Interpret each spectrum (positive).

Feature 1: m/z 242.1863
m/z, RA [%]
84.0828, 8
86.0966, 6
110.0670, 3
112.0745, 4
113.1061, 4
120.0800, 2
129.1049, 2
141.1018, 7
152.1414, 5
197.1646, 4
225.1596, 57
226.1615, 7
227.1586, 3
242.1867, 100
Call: Likely formula C12H23N3O2 ([M+H]+, ion C12H24N3O2+). (p = 0.72). Retention time: 0.6 min.
Fragment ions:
- 242.1867 precursor
- 225.1596 C12H21N2O2+
- 197.1646 C11H21N2O+
- 141.1018 C7H13N2O+
- 120.0800 C8H10N+
- 113.1061 C6H13N2+
- 112.0745 C6H10NO+
- 86.0966 C5H12N+
Candidates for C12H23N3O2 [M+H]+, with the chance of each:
- 3-(4-aminobutyl)-6-(2-methylpropyl)piperazine-2,5-dione, CC(C)CC1NC(=O)C(CCCCN)NC1=O, p=40%
- 3-(4-aminobutyl)-6-[(2S)-butan-2-yl]piperazine-2,5-dione, CCC(C)C1NC(=O)C(CCCCN)NC1=O (in silico), p=10%
- other, p=50%

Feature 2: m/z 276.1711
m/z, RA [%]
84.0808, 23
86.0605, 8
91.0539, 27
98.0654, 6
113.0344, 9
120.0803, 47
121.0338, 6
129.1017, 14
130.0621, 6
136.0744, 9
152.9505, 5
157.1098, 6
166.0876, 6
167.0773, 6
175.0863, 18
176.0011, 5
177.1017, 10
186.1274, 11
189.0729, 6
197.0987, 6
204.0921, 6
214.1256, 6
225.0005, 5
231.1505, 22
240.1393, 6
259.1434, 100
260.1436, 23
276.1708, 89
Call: The ion is C15H22N3O2+. Class: Carboxylic acids and derivatives. (p = 1.00). Retention time: 0.6 min.
Fragment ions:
- 276.1708 precursor
- 259.1434 C15H19N2O2+
- 231.1505 C14H19N2O+
- 186.1274 C13H16N+
- 177.1017 C10H13N2O+
- 175.0863 C10H11N2O+
- 136.0744 C8H10NO+
- 129.1017 C6H13N2O+
- 120.0803 C8H10N+
- 113.0344 C4H5N2O2+
- 91.0539 C7H7+
- 86.0605 C4H8NO+
- 84.0808 C5H10N+
Candidates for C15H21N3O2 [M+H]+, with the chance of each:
- 3-(4-aminobutyl)-6-benzylpiperazine-2,5-dione, NCCCCC1NC(=O)C(Cc2ccccc2)NC1=O, p=41%
- other, p=59%

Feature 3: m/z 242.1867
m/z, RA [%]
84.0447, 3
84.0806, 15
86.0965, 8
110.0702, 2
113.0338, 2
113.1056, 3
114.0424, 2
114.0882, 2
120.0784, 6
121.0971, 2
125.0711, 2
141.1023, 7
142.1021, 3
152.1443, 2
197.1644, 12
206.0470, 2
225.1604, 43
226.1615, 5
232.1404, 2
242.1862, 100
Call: Likely formula C12H23N3O2 ([M+H]+, ion C12H24N3O2+). (p = 0.71). Retention time: 0.6 min.
Fragment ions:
- 242.1862 precursor
- 225.1604 C12H21N2O2+
- 197.1644 C11H21N2O+
- 141.1023 C7H13N2O+
- 125.0711 C6H9N2O+
- 121.0971 C4H13N2O2+
- 113.0338 C4H5N2O2+
- 110.0702 C5H8N3+
- 86.0965 C5H12N+
- 84.0806 C5H10N+
- 84.0447 C4H6NO+
Candidates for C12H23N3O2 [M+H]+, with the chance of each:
- 3-(4-aminobutyl)-6-(2-methylpropyl)piperazine-2,5-dione, CC(C)CC1NC(=O)C(CCCCN)NC1=O, p=40%
- 3-(4-aminobutyl)-6-[(2S)-butan-2-yl]piperazine-2,5-dione, CCC(C)C1NC(=O)C(CCCCN)NC1=O (in silico), p=10%
- other, p=50%

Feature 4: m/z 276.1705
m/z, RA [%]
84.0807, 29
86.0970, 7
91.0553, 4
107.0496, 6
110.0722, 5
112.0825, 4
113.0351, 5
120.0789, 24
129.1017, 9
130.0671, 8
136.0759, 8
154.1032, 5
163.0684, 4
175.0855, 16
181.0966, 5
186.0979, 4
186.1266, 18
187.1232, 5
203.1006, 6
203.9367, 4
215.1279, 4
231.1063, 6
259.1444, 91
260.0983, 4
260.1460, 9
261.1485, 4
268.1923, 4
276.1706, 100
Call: The ion is C15H22N3O2+. Class: Carboxylic acids and derivatives. (p = 1.00). Retention time: 0.6 min.
Fragment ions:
- 276.1706 precursor
- 259.1444 C15H19N2O2+
- 187.1232 C12H15N2+
- 186.1266 C13H16N+
- 181.0966 C9H13N2O2+
- 175.0855 C10H11N2O+
- 136.0759 C8H10NO+
- 129.1017 C6H13N2O+
- 113.0351 C4H5N2O2+
- 107.0496 C7H7O+
- 86.0970 C5H12N+
- 84.0807 C5H10N+
Candidates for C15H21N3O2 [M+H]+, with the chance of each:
- 3-(4-aminobutyl)-6-benzylpiperazine-2,5-dione, NCCCCC1NC(=O)C(Cc2ccccc2)NC1=O, p=41%
- other, p=59%

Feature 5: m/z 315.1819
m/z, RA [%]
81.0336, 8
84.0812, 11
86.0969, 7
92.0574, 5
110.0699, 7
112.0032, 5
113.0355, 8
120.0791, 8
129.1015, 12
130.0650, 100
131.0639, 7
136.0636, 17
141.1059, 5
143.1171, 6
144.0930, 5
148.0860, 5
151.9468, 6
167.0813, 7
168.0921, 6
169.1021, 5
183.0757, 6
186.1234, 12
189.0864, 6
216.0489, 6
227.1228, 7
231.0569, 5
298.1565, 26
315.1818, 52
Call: Ion formula probably C17H23N4O2+. (p = 0.58). Retention time: 0.7 min.
Fragment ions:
- 315.1818 precursor
- 298.1565 C17H20N3O2+
- 186.1234 C8H16N3O2+
- 169.1021 C13H13+
- 167.0813 C8H11N2O2+
- 148.0860 C8H10N3+
- 143.1171 C7H15N2O+
- 136.0636 C7H8N2O+•
- 130.0650 C9H8N+
- 129.1015 C6H13N2O+
- 113.0355 C4H5N2O2+
- 110.0699 C5H8N3+
- 86.0969 C5H12N+
- 84.0812 C5H10N+
- 81.0336 C5H5O+

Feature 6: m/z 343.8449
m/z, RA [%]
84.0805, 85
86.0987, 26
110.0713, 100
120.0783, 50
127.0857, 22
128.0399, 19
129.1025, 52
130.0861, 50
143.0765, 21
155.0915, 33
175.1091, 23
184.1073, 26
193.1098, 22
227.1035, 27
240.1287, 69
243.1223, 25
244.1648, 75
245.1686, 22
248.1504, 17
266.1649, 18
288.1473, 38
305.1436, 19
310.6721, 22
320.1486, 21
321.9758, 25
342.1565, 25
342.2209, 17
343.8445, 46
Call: No annotation. Retention time: 0.7 min.

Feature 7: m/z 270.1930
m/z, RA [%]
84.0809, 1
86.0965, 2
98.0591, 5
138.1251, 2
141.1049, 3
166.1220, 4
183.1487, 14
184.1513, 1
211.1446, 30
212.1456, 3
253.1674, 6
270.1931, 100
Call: Likely formula C12H23N5O2 ([M+H]+, ion C12H24N5O2+). Class: Carboxylic acids and derivatives. (p = 0.96). Retention time: 0.7 min.
Fragment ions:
- 270.1931 precursor
- 211.1446 C11H19N2O2+
- 183.1487 C10H19N2O+
- 166.1220 C10H16NO+
- 98.0591 C5H8NO+
- 86.0965 C5H12N+
- 84.0809 C5H10N+
Candidates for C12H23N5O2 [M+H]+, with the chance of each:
- cyclo(L-Leu-Arg), CC(C)CC1NC(=O)C(CCCNC(=N)N)NC1=O, p=44%
- CCC(C)C1NC(=O)C(CCCNC(=N)N)NC1=O (in silico), p=7%
- other, p=49%

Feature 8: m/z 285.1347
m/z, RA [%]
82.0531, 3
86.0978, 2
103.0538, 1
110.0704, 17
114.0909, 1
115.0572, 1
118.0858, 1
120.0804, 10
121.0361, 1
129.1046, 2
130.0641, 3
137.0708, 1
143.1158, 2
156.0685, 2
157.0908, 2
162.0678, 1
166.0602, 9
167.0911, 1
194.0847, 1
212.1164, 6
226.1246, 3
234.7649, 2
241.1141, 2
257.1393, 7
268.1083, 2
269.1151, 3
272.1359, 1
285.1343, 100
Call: Ion formula probably C15H17N4O2+. (p = 0.54). Retention time: 0.8 min.
Fragment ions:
- 285.1343 precursor
- 269.1151 C15H15N3O2+•
- 268.1083 C15H14N3O2+
- 257.1393 C14H17N4O+
- 212.1164 C13H14N3+
- 167.0911 C7H11N4O+
- 166.0602 C7H8N3O2+
- 137.0708 C7H9N2O+
- 130.0641 C9H8N+
- 120.0804 C8H10N+
- 118.0858 C5H12NO2+
- 114.0909 C6H12NO+
- 110.0704 C5H8N3+
- 103.0538 C8H7+
Candidates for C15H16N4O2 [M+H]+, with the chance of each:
- CYCLO(-HIS-PHE), O=C1NC(Cc2cnc[nH]2)C(=O)NC1Cc1ccccc1, p=15%
- other, p=85%

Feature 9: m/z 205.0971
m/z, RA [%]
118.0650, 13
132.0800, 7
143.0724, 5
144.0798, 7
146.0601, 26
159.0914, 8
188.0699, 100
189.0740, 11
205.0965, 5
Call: Level 2: Tryptophan | C11H12N2O2 | [M+H]+ | NC(Cc1c[nH]c2ccccc12)C(=O)O Alternative with the same formula: O=C(O)CNCc1c[nH]c2ccccc12. Compound class: Organoheterocyclic compounds > Indoles and derivatives. Retention time: 0.8 min.
Fragment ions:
- 205.0965 precursor
- 188.0699 C11H10NO2+
- 159.0914 C10H11N2+
- 146.0601 C9H8NO+
- 144.0798 C10H10N+
- 132.0800 C9H10N+
- 118.0650 C8H8N+

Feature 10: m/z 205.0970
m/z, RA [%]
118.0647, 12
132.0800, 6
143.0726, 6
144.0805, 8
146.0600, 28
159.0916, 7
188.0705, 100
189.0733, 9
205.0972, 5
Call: Tryptophan, C11H12N2O2, [M+H]+, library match (level 2). SMILES NC(Cc1c[nH]c2ccccc12)C(=O)O Could also be O=C(O)CNCc1c[nH]c2ccccc12. Compound class: Indoles and derivatives. Retention time: 0.8 min.
Fragment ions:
- 205.0972 precursor
- 188.0705 C11H10NO2+
- 159.0916 C10H11N2+
- 146.0600 C9H8NO+
- 144.0805 C10H10N+
- 132.0800 C9H10N+
- 118.0647 C8H8N+

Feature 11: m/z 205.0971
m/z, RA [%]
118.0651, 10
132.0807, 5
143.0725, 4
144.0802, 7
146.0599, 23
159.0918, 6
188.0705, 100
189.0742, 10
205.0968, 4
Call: C11H12N2O2, seen as [M+H]+. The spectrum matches Tryptophan, NC(Cc1c[nH]c2ccccc12)C(=O)O (MSI level 2). The spectrum does not separate it from O=C(O)CNCc1c[nH]c2ccccc12. Class: Organoheterocyclic compounds > Indoles and derivatives. Retention time: 0.8 min.
Fragment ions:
- 205.0968 precursor
- 188.0705 C11H10NO2+
- 159.0918 C10H11N2+
- 146.0599 C9H8NO+
- 144.0802 C10H10N+
- 132.0807 C9H10N+
- 118.0651 C8H8N+

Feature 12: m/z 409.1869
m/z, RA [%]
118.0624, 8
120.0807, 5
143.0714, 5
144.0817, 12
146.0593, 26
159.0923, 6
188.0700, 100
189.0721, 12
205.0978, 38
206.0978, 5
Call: The ion is C22H25N4O4+. Class: Indoles and derivatives. (p = 0.99). Retention time: 0.9 min.
Fragment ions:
- 205.0978 C11H13N2O2+
- 188.0700 C11H10NO2+
- 159.0923 C10H11N2+
- 146.0593 C9H8NO+
- 120.0807 C8H10N+
Candidates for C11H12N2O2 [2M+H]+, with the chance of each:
- Tryptophan, NC(Cc1c[nH]c2ccccc12)C(=O)O, p=30%
- other, p=70%

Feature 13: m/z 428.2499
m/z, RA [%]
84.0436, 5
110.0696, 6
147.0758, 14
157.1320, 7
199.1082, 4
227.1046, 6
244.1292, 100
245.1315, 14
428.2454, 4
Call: Likely formula C19H33N5O6 ([M+H]+, ion C19H34N5O6+). Class: Polypeptides. (p = 0.94). Retention time: 1.0 min.
Fragment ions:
- 428.2454 precursor
- 244.1292 C10H18N3O4+
- 199.1082 C9H15N2O3+
- 147.0758 C5H11N2O3+
- 84.0436 C4H6NO+
Candidates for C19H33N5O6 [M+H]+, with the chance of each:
- CCC(C)C(NC(=O)C(C)N)C(=O)N1CCCC1C(=O)NC(CCC(N)=O)C(=O)O (in silico), p=14%
- CC(C)CC(NC(=O)C(C)N)C(=O)N1CCCC1C(=O)NC(CCC(N)=O)C(=O)O (in silico), p=9%
- other, p=77%

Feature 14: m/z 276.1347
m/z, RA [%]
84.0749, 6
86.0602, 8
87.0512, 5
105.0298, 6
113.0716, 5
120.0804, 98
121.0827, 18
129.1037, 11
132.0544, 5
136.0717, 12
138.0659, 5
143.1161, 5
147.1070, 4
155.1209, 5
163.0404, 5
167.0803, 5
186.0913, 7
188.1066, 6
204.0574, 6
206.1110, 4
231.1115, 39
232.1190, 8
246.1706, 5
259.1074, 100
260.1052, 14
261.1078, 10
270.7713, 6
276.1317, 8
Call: Ion formula probably C14H18N3O3+. (p = 0.54). Retention time: 1.2 min.
Fragment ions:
- 276.1317 precursor
- 259.1074 C14H15N2O3+
- 231.1115 C13H15N2O2+
- 188.1066 C12H14NO+
- 186.0913 C12H12NO+
- 167.0803 C8H11N2O2+
- 138.0659 C6H8N3O+
- 136.0717 C3H10N3O3+
- 132.0544 C7H6N3+
- 120.0804 C8H10N+
- 113.0716 C5H9N2O+
- 105.0298 C2H5N2O3+
- 86.0602 C4H8NO+
Candidates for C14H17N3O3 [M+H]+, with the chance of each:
- Cyclo(S-Phe-S-Gln), NC(=O)CCC1NC(=O)C(Cc2ccccc2)NC1=O, p=45%
- other, p=55%

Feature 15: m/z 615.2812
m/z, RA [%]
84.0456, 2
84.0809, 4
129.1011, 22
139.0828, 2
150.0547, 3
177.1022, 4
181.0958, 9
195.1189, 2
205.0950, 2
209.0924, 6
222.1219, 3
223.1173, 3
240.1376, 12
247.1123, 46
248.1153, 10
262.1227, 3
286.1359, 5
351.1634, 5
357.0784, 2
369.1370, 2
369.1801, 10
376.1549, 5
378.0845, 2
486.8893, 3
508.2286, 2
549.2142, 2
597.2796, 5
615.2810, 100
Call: Likely formula C26H42N6O9S ([M+H]+, ion C26H43N6O9S+). (p = 0.93). Retention time: 1.4 min.
Fragment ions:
- 615.2810 precursor
- 549.2142 C24H33N6O7S+
- 378.0845 C14H20NO9S+
- 357.0784 C11H13N6O8+
- 209.0924 C10H13N2O3+
- 181.0958 C9H13N2O2+
- 177.1022 C10H13N2O+
- 150.0547 C8H8NO2+
- 129.1011 C6H13N2O+
- 84.0809 C5H10N+
Candidates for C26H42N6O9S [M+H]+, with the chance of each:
- CSCCC(NC(=O)C1CCCN1C(=O)C(CCC(=O)O)NC(=O)C(CCCCN)NC(=O)C1CCC(=O)N1)C(=O)O (in silico), p=23%
- other, p=77%

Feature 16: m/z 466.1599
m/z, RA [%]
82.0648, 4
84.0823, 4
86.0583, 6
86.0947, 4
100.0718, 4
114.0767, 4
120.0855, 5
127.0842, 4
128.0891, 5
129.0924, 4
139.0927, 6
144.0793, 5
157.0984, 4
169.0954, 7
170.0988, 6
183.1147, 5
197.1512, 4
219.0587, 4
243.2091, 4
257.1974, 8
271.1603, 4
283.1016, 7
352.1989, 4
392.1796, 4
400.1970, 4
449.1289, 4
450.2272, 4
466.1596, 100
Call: No annotation. Retention time: 1.4 min.

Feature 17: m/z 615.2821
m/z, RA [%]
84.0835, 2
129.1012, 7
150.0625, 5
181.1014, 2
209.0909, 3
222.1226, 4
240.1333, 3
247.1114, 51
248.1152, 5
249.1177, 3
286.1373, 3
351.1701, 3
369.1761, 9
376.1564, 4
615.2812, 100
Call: Likely formula C26H42N6O9S ([M+H]+, ion C26H43N6O9S+). Class: Polypeptides. (p = 0.92). Retention time: 1.4 min.
Fragment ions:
- 615.2812 precursor
- 369.1761 C16H25N4O6+
- 240.1333 C11H18N3O3+
- 222.1226 C11H16N3O2+
- 209.0909 C10H13N2O3+
- 129.1012 C6H13N2O+
Candidates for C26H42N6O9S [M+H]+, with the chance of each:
- CSCCC(NC(=O)C1CCCN1C(=O)C(CCC(=O)O)NC(=O)C(CCCCN)NC(=O)C1CCC(=O)N1)C(=O)O (in silico), p=23%
- other, p=77%

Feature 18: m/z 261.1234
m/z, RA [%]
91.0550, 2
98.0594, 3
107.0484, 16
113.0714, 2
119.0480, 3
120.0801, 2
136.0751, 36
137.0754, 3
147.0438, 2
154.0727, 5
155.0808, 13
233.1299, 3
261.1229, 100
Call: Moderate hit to cyclo(tyrosyl-prolyl), c1cc(O)ccc1CC1N=C(O)C2CCCN2C1=O; C14H16N2O3 as [M+H]+. The formula is firmer than the structure. Class: Organic acids and derivatives > Carboxylic acids and derivatives. Retention time: 1.5 min.
Fragment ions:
- 261.1229 precursor
- 155.0808 C7H11N2O2+
- 154.0727 C7H10N2O2+•
- 147.0438 C9H7O2+
- 136.0751 C8H10NO+
- 119.0480 C8H7O+
- 113.0714 C5H9N2O+
- 107.0484 C7H7O+
- 98.0594 C5H8NO+
- 91.0550 C7H7+

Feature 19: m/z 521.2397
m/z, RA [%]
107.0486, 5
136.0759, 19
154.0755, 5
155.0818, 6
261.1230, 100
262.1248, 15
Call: The ion is C28H33N4O6+. Class: Carboxylic acids and derivatives. (p = 1.00). Retention time: 1.5 min.
Fragment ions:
- 261.1230 C14H17N2O3+
- 155.0818 C7H11N2O2+
- 136.0759 C8H10NO+
- 107.0486 C7H7O+

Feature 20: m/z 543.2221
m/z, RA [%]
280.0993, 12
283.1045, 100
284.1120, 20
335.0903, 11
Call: The ion is C28H32N4NaO6+. (p = 0.98). Retention time: 1.5 min.
Fragment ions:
- 280.0993 C20H12N2+•

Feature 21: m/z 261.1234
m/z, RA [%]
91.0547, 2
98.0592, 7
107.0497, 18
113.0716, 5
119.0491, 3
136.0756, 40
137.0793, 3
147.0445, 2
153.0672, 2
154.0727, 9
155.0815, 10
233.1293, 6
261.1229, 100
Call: C14H16N2O3, [M+H]+: cyclo(tyrosyl-prolyl) or an isomer (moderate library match). C(c1ccc(O)cc1)C1N=C(O)C2CCCN2C1=O. Class: Organic acids and derivatives / Carboxylic acids and derivatives. Retention time: 1.5 min.
Fragment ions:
- 261.1229 precursor
- 233.1293 C13H17N2O2+
- 155.0815 C7H11N2O2+
- 154.0727 C7H10N2O2+•
- 147.0445 C9H7O2+
- 136.0756 C8H10NO+
- 119.0491 C8H7O+
- 113.0716 C5H9N2O+
- 107.0497 C7H7O+
- 98.0592 C5H8NO+
- 91.0547 C7H7+

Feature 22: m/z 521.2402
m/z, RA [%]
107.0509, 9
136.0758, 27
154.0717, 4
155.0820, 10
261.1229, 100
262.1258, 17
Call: The ion is C28H33N4O6+. Class: Carboxylic acids and derivatives. (p = 1.00). Retention time: 1.5 min.
Fragment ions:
- 261.1229 C14H17N2O3+
- 155.0820 C7H11N2O2+
- 154.0717 C4H12NO5+
- 136.0758 C8H10NO+

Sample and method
Study organism: Homo sapiens
Mass spectrometer: maXis
Preparation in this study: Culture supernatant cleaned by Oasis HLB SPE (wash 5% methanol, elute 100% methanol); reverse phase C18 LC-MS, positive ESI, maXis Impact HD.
Medium: reinforced clostridial medium
Setting: anaerobic
Material: culture supernatant
Method: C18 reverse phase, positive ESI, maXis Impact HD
Extract: SPE, 100% methanol elution
Strain: Peptostreptococcus sp. CC14N
Dataset: HMP cultures full set
